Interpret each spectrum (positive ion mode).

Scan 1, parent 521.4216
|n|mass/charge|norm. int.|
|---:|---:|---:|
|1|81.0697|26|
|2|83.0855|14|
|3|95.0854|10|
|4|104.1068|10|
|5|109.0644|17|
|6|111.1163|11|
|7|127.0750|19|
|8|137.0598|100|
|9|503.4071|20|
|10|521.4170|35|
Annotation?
The ion is best explained as C32H57O5+.

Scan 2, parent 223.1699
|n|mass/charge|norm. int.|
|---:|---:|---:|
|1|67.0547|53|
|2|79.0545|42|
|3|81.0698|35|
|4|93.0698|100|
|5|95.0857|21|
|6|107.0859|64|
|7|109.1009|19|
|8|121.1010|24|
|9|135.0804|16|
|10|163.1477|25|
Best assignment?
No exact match. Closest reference: FA 18:4 ([M+H]+ 277.2162), shifted by -54.0470 (-C4H6). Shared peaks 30, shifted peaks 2. So [M+H]+ of C14H22O2. The link is tentative.

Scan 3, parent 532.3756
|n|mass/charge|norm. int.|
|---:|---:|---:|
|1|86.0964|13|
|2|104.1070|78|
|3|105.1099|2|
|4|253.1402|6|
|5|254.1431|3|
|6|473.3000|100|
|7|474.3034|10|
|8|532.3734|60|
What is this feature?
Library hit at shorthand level: LPC O-18:0 | C26H56NO6P | [M+Na]+. The spectrum gives chain length, not branching or attachment site. Compound class: ether lysophosphatidylcholine.

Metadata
Organism or sample type: Homo sapiens
Acquired on: 6545 Q-TOF LC/MS
Dose: 30 uL injection
Project: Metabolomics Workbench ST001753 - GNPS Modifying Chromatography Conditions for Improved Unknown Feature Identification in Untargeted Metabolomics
Tags: GNPS
